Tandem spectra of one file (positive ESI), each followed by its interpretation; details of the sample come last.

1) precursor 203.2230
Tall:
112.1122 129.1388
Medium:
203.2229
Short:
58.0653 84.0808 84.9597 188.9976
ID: Putatively Spermine (C10H26N4, [M+H]+): NCCCNCCCCNCCCN. (Organic nitrogen compounds / Organonitrogen compounds). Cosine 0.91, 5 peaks. Retention 8.4 min. CE 32.
Fragment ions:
  m/z 58.0653 C3H8N+
  m/z 84.0808 C5H10N+
  m/z 129.1388 C7H17N2+ (piece *CCCCNCCCN)
  m/z 203.2229 C10H27N4+ precursor

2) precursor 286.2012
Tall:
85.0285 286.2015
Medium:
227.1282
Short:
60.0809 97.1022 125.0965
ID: The ion is C15H28NO4+. Class: Fatty Acyls. Retention 8.4 min. CE 32.
Fragment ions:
  m/z 60.0809 C3H10N+
  m/z 85.0285 C4H5O2+
  m/z 125.0965 C8H13O+
  m/z 227.1282 C12H19O4+ (loss of C3H9N)
  m/z 286.2015 C15H28NO4+ precursor

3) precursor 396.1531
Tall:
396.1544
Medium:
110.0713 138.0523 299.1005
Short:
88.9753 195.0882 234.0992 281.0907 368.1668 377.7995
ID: C19H23N3NaO5+; most likely C19H23N3O5 as [M+Na]+. No structure assigned. Retention 8.5 min. CE 32.
Possible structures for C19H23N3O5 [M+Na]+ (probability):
  O=C1CCC(C(=O)NC(Cc2ccccc2)C(=O)N2CCCC2C(=O)O)N1 (48%)
  CC(C)CC(C(=O)N1CCCC1C(=O)O)n1c(O)nc2ccccc2c1=O (5%)
  not listed (47%)
Fragment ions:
  m/z 110.0713 C5H8N3+
  m/z 138.0523 C5H9NNaO2+
  m/z 281.0907 C14H14N2NaO3+
  m/z 299.1005 C14H16N2NaO4+ (loss of C5H7NO)
  m/z 396.1544 C19H23N3NaO5+ precursor

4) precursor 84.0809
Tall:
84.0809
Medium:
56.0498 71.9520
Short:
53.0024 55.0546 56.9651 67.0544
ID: The ion is C5H10N+. Retention 8.5 min. CE 32.
Possible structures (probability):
  Prolinol, OCC1CCCN1 as [M+H-H2O]+ (19%)
  piperidin-3-ol, OC1CCCNC1 as [M+H-H2O]+ (10%)
  Tetrahydropyridine, C1=CNCCC1 as [M+H]+ (5%)
  not listed (66%)
Fragment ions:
  m/z 55.0546 C4H7+ (loss of CH3N)
  m/z 56.0498 C3H6N+ (loss of C2H4)
  m/z 67.0544 C5H7+ (loss of NH3)
  m/z 84.0809 C5H10N+ precursor

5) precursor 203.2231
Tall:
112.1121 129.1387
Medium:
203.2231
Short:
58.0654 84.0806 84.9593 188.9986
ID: Level 2: Spermine | C10H26N4 | [M+H]+ | NCCCNCCCCNCCCN Regioisomers cannot be ruled out by MS2. Belongs to Organic nitrogen compounds / Organonitrogen compounds. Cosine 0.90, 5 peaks. Retention 8.5 min. CE 32.
Fragment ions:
  m/z 58.0654 C3H8N+
  m/z 84.0806 C5H10N+
  m/z 129.1387 C7H17N2+ (piece *CCCCNCCCN)
  m/z 203.2231 C10H27N4+ precursor

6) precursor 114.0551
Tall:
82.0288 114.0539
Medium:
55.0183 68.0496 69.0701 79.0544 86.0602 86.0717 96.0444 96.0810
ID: C5H8NO2+; most likely C5H7NO2 as [M+H]+. No structure assigned. Retention 8.6 min. CE 32.
Possible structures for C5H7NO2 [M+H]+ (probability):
  N-Methylsuccinimide, CN1C(=O)CCC1=O (12%)
  not listed (88%)
Fragment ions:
  m/z 55.0183 C3H3O+ (loss of C2H5NO)
  m/z 68.0496 C4H6N+ (loss of CH2O2)
  m/z 82.0288 C4H4NO+ (loss of CH4O)
  m/z 86.0602 C4H8NO+ (loss of CO)
  m/z 96.0444 C5H6NO+ (loss of H2O)
  m/z 114.0539 C5H8NO2+ precursor

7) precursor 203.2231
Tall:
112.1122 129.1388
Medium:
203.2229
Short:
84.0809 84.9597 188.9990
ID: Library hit: Spermine; C10H26N4; [M+H]+; NCCCNCCCCNCCCN. Belongs to Organonitrogen compounds. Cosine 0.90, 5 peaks. Retention 8.6 min. CE 32.
Fragment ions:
  m/z 84.0809 C5H10N+
  m/z 129.1388 C7H17N2+ (piece *CCCCNCCCN)
  m/z 203.2229 C10H27N4+ precursor

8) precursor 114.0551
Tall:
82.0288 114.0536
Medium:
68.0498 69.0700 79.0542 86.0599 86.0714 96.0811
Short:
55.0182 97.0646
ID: C5H8NO2+; most likely C5H7NO2 as [M+H]+. No structure assigned. Retention 8.7 min. CE 32.
Possible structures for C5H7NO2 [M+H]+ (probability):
  N-Methylsuccinimide, CN1C(=O)CCC1=O (12%)
  not listed (88%)
Fragment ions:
  m/z 55.0182 C3H3O+ (loss of C2H5NO)
  m/z 68.0498 C4H6N+ (loss of CH2O2)
  m/z 82.0288 C4H4NO+ (loss of CH4O)
  m/z 86.0599 C4H8NO+ (loss of CO)

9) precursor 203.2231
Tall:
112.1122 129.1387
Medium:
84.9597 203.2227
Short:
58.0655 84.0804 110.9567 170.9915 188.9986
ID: Putatively Spermine (C10H26N4, [M+H]+): NCCCNCCCCNCCCN Stereochemistry is not determined. Compound class: Organonitrogen compounds. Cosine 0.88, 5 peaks. Retention 8.7 min. CE 32.
Fragment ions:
  m/z 58.0655 C3H8N+
  m/z 84.0804 C5H10N+
  m/z 129.1387 C7H17N2+ (piece *CCCCNCCCN)
  m/z 203.2227 C10H27N4+ precursor

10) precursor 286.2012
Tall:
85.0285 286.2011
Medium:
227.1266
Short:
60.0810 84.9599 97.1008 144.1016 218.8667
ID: The ion is C15H28NO4+. Class: Fatty Acyls. Retention 8.7 min. CE 32.
Fragment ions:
  m/z 60.0810 C3H10N+
  m/z 85.0285 C4H5O2+
  m/z 97.1008 C7H13+
  m/z 286.2011 C15H28NO4+ precursor

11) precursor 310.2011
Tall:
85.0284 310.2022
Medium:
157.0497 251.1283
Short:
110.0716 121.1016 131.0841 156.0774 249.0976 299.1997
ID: The ion is C17H28NO4+. Class: Fatty Acyls. Retention 8.7 min. CE 32.
Fragment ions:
  m/z 85.0284 C4H5O2+
  m/z 121.1016 C9H13+
  m/z 157.0497 C7H9O4+
  m/z 251.1283 C14H19O4+ (loss of C3H9N)
  m/z 310.2022 C17H28NO4+ precursor

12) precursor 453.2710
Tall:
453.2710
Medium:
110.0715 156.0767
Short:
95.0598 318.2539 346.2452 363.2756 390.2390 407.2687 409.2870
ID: C22H37N4O6+; most likely C22H36N4O6 as [M+H]+. No structure assigned. Class: Carboxylic acids and derivatives. Retention 8.8 min. CE 32.
Fragment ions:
  m/z 95.0598 C5H7N2+
  m/z 110.0715 C5H8N3+
  m/z 156.0767 C6H10N3O2+
  m/z 318.2539 C19H32N3O+
  m/z 363.2756 C20H35N4O2+ (loss of C2H2O4)
  m/z 390.2390 C21H32N3O4+ (loss of CH5NO2)
  m/z 453.2710 C22H37N4O6+ precursor

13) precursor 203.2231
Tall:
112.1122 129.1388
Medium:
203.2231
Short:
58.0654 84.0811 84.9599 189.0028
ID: Putatively Spermine (C10H26N4, [M+H]+): NCCCNCCCCNCCCN. Class: Organonitrogen compounds. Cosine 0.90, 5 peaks. Retention 8.8 min. CE 32.
Fragment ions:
  m/z 58.0654 C3H8N+
  m/z 84.0811 C5H10N+
  m/z 129.1388 C7H17N2+ (piece *CCCCNCCCN)
  m/z 203.2231 C10H27N4+ precursor

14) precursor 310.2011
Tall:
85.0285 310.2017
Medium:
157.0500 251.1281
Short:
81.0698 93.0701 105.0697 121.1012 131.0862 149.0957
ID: Lipid: CAR 10:3 (C17H27NO4, [M+H]+). Retention 8.9 min. CE 32.
Fragment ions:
  m/z 81.0698 C6H9+
  m/z 85.0285 C4H5O2+
  m/z 93.0701 C7H9+
  m/z 105.0697 C8H9+
  m/z 121.1012 C9H13+
  m/z 131.0862 C10H11+
  m/z 149.0957 C10H13O+
  m/z 157.0500 C7H9O4+
  m/z 251.1281 C14H19O4+ (loss of C3H9N)
  m/z 310.2017 C17H28NO4+ precursor

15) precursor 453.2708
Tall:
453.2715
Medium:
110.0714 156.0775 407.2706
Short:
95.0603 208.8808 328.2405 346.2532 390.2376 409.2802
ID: C22H37N4O6+; most likely C22H36N4O6 as [M+H]+. No structure assigned. Class: Carboxylic acids and derivatives. Retention 8.9 min. CE 32.
Fragment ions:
  m/z 95.0603 C5H7N2+
  m/z 110.0714 C5H8N3+
  m/z 156.0775 C6H10N3O2+
  m/z 409.2802 C21H37N4O4+ (loss of CO2)
  m/z 453.2715 C22H37N4O6+ precursor

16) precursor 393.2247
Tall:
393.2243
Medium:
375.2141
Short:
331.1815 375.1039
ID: The ion is C20H34NaO6+. Retention 8.9 min. CE 32.
Possible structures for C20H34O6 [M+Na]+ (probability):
  6-keto-PGF1a, CCCCCC(O)C=CC1C(O)CC(O)C1CC(=O)CCCCC(=O)O (34%)
  grayanotoxin III, CC1(O)CC23CC(O)C4(O)C(CC(O)C4(C)C)C(C)(O)C2CCC1C3O (5%)
  Kalmanol, CC1(O)CC2(O)CC(O)C3(O)C(CC(O)C3(C)C)C(C)(O)C3CCC1C32 (4%)
  not listed (57%)
Fragment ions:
  m/z 375.2141 C20H32NaO5+ (loss of H2O)
  m/z 393.2243 C20H34NaO6+ precursor

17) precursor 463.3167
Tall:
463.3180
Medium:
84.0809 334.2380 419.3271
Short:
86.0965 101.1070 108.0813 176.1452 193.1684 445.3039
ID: Best ion formula, uncertain: C26H43N2O5+. Retention 9.0 min. CE 32.
Fragment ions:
  m/z 84.0809 C5H10N+
  m/z 86.0965 C5H12N+
  m/z 101.1070 C5H13N2+
  m/z 108.0813 C7H10N+
  m/z 334.2380 C20H32NO3+
  m/z 419.3271 C25H43N2O3+ (loss of CO2)
  m/z 463.3180 C26H43N2O5+ precursor

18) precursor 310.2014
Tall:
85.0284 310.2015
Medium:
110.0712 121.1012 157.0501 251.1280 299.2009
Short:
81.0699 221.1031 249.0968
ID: The ion is C17H28NO4+. Class: Fatty Acyls. Retention 9.0 min. CE 32.
Fragment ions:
  m/z 81.0699 C6H9+
  m/z 85.0284 C4H5O2+
  m/z 121.1012 C9H13+
  m/z 157.0501 C7H9O4+
  m/z 251.1280 C14H19O4+ (loss of C3H9N)
  m/z 310.2015 C17H28NO4+ precursor

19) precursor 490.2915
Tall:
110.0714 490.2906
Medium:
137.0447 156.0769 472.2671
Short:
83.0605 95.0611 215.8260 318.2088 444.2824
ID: The ion is C26H40N3O6+. Retention 9.0 min. CE 32.
Possible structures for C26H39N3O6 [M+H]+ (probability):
  O=C(CCCCCCC1C(=O)C=CC1C=CC(O)CCCCCO)NC(Cc1cnc[nH]1)C(=O)O (in silico) (13%)
  CCCCCC(O)C=CC1C(=O)CC(=O)C1CCCCCCC(=O)NC(Cc1cnc[nH]1)C(=O)O (in silico) (5%)
  CCCCCC(O)C=CC1C2CC(OO2)C1CC=CCCCC(=O)NC(Cc1cnc[nH]1)C(=O)O (in silico) (3%)
  not listed (79%)
Fragment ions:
  m/z 83.0605 C4H7N2+
  m/z 95.0611 C5H7N2+
  m/z 110.0714 C5H8N3+
  m/z 137.0447 C4H9O5+
  m/z 156.0769 C6H10N3O2+
  m/z 490.2906 C26H40N3O6+ precursor

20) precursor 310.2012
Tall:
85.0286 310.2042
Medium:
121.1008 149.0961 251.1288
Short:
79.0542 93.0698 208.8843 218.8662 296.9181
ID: [M+H]+ of CAR 10:3, C17H27NO4 (rule-based lipid annotation). The chain is known only by its carbons and double bonds. Retention 9.1 min. CE 32.
Fragment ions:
  m/z 79.0542 C6H7+
  m/z 85.0286 C4H5O2+
  m/z 93.0698 C7H9+
  m/z 121.1008 C9H13+
  m/z 149.0961 C10H13O+
  m/z 251.1288 C14H19O4+ (loss of C3H9N)
  m/z 310.2042 C17H28NO4+ precursor

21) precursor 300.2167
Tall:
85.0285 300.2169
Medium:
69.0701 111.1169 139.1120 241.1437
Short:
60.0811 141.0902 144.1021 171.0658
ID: Level 3: CAR 9:1 | C16H29NO4 | [M+H]+. The chain is known only by its carbons and double bonds. Retention 9.1 min. CE 32.
Fragment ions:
  m/z 60.0811 C3H10N+
  m/z 69.0701 C5H9+
  m/z 85.0285 C4H5O2+
  m/z 111.1169 C8H15+
  m/z 139.1120 C9H15O+
  m/z 171.0658 C8H11O4+
  m/z 241.1437 C13H21O4+ (loss of C3H9N)
  m/z 300.2169 C16H30NO4+ precursor

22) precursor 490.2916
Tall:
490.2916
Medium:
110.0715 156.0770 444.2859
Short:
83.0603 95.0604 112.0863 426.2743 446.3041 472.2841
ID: C26H40N3O6+; most likely C26H39N3O6 as [M+H]+. No structure assigned. Class: Carboxylic acids and derivatives. Retention 9.1 min. CE 32.
Possible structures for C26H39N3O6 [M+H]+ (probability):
  O=C(CCCCCCC1C(=O)C=CC1C=CC(O)CCCCCO)NC(Cc1cnc[nH]1)C(=O)O (in silico) (9%)
  CCCCCC(O)C=CC1C(O)CC(=O)C1CC=CCCCC(=O)NC(Cc1cnc[nH]1)C(=O)O (in silico) (4%)
  not listed (87%)
Fragment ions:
  m/z 83.0603 C4H7N2+
  m/z 95.0604 C5H7N2+
  m/z 110.0715 C5H8N3+
  m/z 112.0863 C5H10N3+
  m/z 156.0770 C6H10N3O2+
  m/z 426.2743 C25H36N3O3+ (loss of CH2O2 + H2O)
  m/z 444.2859 C25H38N3O4+ (loss of CH2O2)
  m/z 490.2916 C26H40N3O6+ precursor

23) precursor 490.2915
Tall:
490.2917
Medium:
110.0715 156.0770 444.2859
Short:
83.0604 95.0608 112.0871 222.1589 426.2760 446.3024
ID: C26H40N3O6+; most likely C26H39N3O6 as [M+H]+. No structure assigned. Class: Carboxylic acids and derivatives. Retention 9.2 min. CE 32.
Possible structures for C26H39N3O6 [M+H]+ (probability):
  O=C(CCCCCCC1C(=O)C=CC1C=CC(O)CCCCCO)NC(Cc1cnc[nH]1)C(=O)O (in silico) (9%)
  CCCCCC(O)C=CC1C(O)CC(=O)C1CC=CCCCC(=O)NC(Cc1cnc[nH]1)C(=O)O (in silico) (4%)
  not listed (87%)
Fragment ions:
  m/z 83.0604 C4H7N2+
  m/z 95.0608 C5H7N2+
  m/z 110.0715 C5H8N3+
  m/z 112.0871 C5H10N3+
  m/z 156.0770 C6H10N3O2+
  m/z 426.2760 C25H36N3O3+ (loss of CH2O2 + H2O)
  m/z 444.2859 C25H38N3O4+ (loss of CH2O2)
  m/z 446.3024 C25H40N3O4+ (loss of CO2)
  m/z 490.2917 C26H40N3O6+ precursor

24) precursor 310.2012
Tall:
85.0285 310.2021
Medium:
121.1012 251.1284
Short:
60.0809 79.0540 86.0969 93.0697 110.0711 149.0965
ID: Lipid: CAR 10:3 (C17H27NO4, [M+H]+). Retention 9.2 min. CE 32.
Fragment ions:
  m/z 60.0809 C3H10N+
  m/z 85.0285 C4H5O2+
  m/z 93.0697 C7H9+
  m/z 121.1012 C9H13+
  m/z 149.0965 C10H13O+
  m/z 251.1284 C14H19O4+ (loss of C3H9N)
  m/z 310.2021 C17H28NO4+ precursor

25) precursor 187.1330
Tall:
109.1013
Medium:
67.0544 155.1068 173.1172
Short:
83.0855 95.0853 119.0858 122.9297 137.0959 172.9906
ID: C10H19O3+; most likely C10H18O3 as [M+H]+. No structure assigned. Retention 9.2 min. CE 32.
Possible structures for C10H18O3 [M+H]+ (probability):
  Methyl 9-oxononanoate, COC(=O)CCCCCCCC=O (31%)
  not listed (69%)
Fragment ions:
  m/z 67.0544 C5H7+
  m/z 83.0855 C6H11+
  m/z 95.0853 C7H11+ (loss of C3H8O3)
  m/z 109.1013 C8H13+ (loss of C2H6O3)
  m/z 119.0858 C9H11+ (loss of CH8O3)
  m/z 137.0959 C9H13O+ (loss of CH6O2)
  m/z 155.1068 C9H15O2+ (loss of CH4O)
  m/z 173.1172 C9H17O3+ (loss of CH2)

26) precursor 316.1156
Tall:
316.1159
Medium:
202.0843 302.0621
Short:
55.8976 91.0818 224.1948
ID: C15H19NNaO5+; most likely C15H19NO5 as [M+Na]+. No structure assigned. Class: Carboxylic acids and derivatives. This ion alone may not settle the call. Retention 9.3 min. CE 32.
Fragment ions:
  m/z 202.0843 C10H13NNaO2+
  m/z 316.1159 C15H19NNaO5+ precursor

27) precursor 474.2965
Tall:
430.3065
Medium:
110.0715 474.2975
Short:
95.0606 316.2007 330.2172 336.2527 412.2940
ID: The ion is C26H40N3O5+. Retention 9.3 min. CE 32.
Fragment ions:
  m/z 95.0606 C5H7N2+
  m/z 110.0715 C5H8N3+
  m/z 330.2172 C19H28N3O2+
  m/z 336.2527 C20H34NO3+
  m/z 430.3065 C25H40N3O3+ (loss of CO2)
  m/z 474.2975 C26H40N3O5+ precursor

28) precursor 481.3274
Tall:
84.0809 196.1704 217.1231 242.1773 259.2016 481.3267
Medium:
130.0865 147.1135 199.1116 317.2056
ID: Best ion formula, uncertain: C26H45N2O6+. Retention 9.3 min. CE 32.
Fragment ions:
  m/z 84.0809 C5H10N+
  m/z 130.0865 C6H12NO2+
  m/z 147.1135 C6H15N2O2+
  m/z 196.1704 C12H22NO+
  m/z 199.1116 C14H15O+
  m/z 217.1231 C14H17O2+
  m/z 242.1773 C16H22N2+•
  m/z 259.2016 C13H27N2O3+
  m/z 481.3267 C26H45N2O6+ precursor

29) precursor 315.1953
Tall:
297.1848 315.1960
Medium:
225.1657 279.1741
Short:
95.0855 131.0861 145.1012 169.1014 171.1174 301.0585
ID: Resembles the [M+H-2H2O]+ spectrum of Prostaglandin E2 (CCCCCC(O)C=CC1C(O)CC(=O)C1CC=CCCCC(=O)O, m/z 317.2111); the precursor differs by -H2. That gives C20H27O3+. Treat the relationship as a lead only. Retention 9.3 min. CE 32.
Fragment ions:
  m/z 95.0855 C7H11+
  m/z 131.0861 C10H11+
  m/z 145.1012 C11H13+
  m/z 169.1014 C13H13+
  m/z 279.1741 C20H23O+ (loss of 2 H2O)
  m/z 297.1848 C20H25O2+ (loss of H2O)
  m/z 315.1960 C20H27O3+ precursor

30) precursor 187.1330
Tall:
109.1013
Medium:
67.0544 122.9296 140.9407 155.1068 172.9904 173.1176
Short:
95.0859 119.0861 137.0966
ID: C10H19O3+; most likely C10H18O3 as [M+H]+. No structure assigned. Retention 9.4 min. CE 32.
Possible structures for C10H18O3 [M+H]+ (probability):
  Methyl 9-oxononanoate, COC(=O)CCCCCCCC=O (18%)
  methyl 8-oxononanoate, COC(=O)CCCCCCC(C)=O (7%)
  not listed (75%)
Fragment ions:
  m/z 67.0544 C5H7+
  m/z 95.0859 C7H11+ (loss of C3H8O3)
  m/z 109.1013 C8H13+ (loss of C2H6O3)
  m/z 119.0861 C9H11+ (loss of CH8O3)
  m/z 137.0966 C9H13O+ (loss of CH6O2)
  m/z 155.1068 C9H15O2+ (loss of CH4O)
  m/z 173.1176 C9H17O3+ (loss of CH2)

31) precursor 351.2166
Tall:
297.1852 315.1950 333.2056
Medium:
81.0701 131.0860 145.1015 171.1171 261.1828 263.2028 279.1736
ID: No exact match. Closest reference: Prostaglandin E2, CCCCCC(O)C=CC1C(O)CC(=O)C1CC=CCCCC(=O)O ([M+H-H2O]+ 335.2217), shifted by +15.9949 (+O). Ion formula C20H31O5+. The formula is firmer than the structure. Retention 9.4 min. CE 32.
Fragment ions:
  m/z 81.0701 C6H9+
  m/z 131.0860 C10H11+
  m/z 145.1015 C11H13+
  m/z 171.1171 C13H15+
  m/z 297.1852 C20H25O2+ (loss of 3 H2O)
  m/z 315.1950 C20H27O3+ (loss of 2 H2O)
  m/z 333.2056 C20H29O4+ (loss of H2O)

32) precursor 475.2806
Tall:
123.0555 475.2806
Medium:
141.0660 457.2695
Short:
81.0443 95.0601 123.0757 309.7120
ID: The ion is C26H39N2O6+. Class: Prenol lipids. Retention 9.4 min. CE 32.
Fragment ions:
  m/z 81.0443 C4H5N2+
  m/z 123.0555 C6H7N2O+
  m/z 123.0757 C3H11N2O3+
  m/z 141.0660 C6H9N2O2+
  m/z 457.2695 C26H37N2O5+ (loss of H2O)
  m/z 475.2806 C26H39N2O6+ precursor

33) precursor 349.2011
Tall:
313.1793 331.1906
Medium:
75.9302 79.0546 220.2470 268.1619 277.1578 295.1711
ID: The ion is C20H29O5+. Retention 9.5 min. CE 32.
Fragment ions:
  m/z 79.0546 C6H7+
  m/z 313.1793 C20H25O3+ (loss of 2 H2O)
  m/z 331.1906 C20H27O4+ (loss of H2O)

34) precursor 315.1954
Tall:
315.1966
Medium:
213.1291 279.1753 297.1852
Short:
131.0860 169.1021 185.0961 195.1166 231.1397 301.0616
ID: The ion is C20H27O3+. Retention 9.5 min. CE 32.
Fragment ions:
  m/z 131.0860 C10H11+
  m/z 169.1021 C13H13+
  m/z 185.0961 C13H13O+
  m/z 195.1166 C15H15+
  m/z 279.1753 C20H23O+ (loss of 2 H2O)
  m/z 297.1852 C20H25O2+ (loss of H2O)
  m/z 315.1966 C20H27O3+ precursor

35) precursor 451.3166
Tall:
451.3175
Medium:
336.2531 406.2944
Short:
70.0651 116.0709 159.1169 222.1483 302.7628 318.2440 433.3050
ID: Best ion formula, uncertain: C25H43N2O5+. Retention 9.5 min. CE 32.
Fragment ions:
  m/z 70.0651 C4H8N+
  m/z 116.0709 C5H10NO2+
  m/z 159.1169 C12H15+
  m/z 222.1483 C13H20NO2+
  m/z 318.2440 C20H32NO2+
  m/z 336.2531 C20H34NO3+
  m/z 406.2944 C24H40NO4+ (loss of CH3NO)
  m/z 451.3175 C25H43N2O5+ precursor

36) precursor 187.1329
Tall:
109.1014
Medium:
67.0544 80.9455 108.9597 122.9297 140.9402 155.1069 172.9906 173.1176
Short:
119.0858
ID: C10H19O3+; most likely C10H18O3 as [M+H]+. No structure assigned. Retention 9.5 min. CE 32.
Possible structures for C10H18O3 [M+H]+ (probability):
  Methyl 9-oxononanoate, COC(=O)CCCCCCCC=O (18%)
  methyl 8-oxononanoate, COC(=O)CCCCCCC(C)=O (7%)
  not listed (75%)
Fragment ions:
  m/z 67.0544 C5H7+
  m/z 109.1014 C8H13+ (loss of C2H6O3)
  m/z 119.0858 C9H11+ (loss of CH8O3)
  m/z 155.1069 C9H15O2+ (loss of CH4O)
  m/z 173.1176 C9H17O3+ (loss of CH2)

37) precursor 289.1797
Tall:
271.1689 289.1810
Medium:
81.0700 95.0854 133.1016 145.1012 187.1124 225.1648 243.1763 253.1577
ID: The ion is C18H25O3+. Retention 9.5 min. CE 32.
Fragment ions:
  m/z 81.0700 C6H9+
  m/z 95.0854 C7H11+
  m/z 133.1016 C10H13+
  m/z 145.1012 C11H13+
  m/z 187.1124 C13H15O+
  m/z 225.1648 C17H21+ (loss of CH2O2 + H2O)
  m/z 271.1689 C18H23O2+ (loss of H2O)
  m/z 289.1810 C18H25O3+ precursor

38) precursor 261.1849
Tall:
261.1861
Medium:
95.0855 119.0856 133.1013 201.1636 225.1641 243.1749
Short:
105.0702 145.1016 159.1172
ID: The ion is C17H25O2+. Retention 9.5 min. CE 32.
Fragment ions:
  m/z 95.0855 C7H11+
  m/z 105.0702 C8H9+
  m/z 119.0856 C9H11+
  m/z 133.1013 C10H13+
  m/z 145.1016 C11H13+
  m/z 159.1172 C12H15+
  m/z 201.1636 C15H21+ (loss of C2H4O2)
  m/z 225.1641 C17H21+ (loss of 2 H2O)
  m/z 243.1749 C17H23O+ (loss of H2O)
  m/z 261.1861 C17H25O2+ precursor

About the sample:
Sample origin: Homo sapiens
Instrument: Thermo Q Exactive HF-X Orbitrap
Material: seminal plasma
Birth outcome: Not-live birth
Clinical group: low semen quality
Run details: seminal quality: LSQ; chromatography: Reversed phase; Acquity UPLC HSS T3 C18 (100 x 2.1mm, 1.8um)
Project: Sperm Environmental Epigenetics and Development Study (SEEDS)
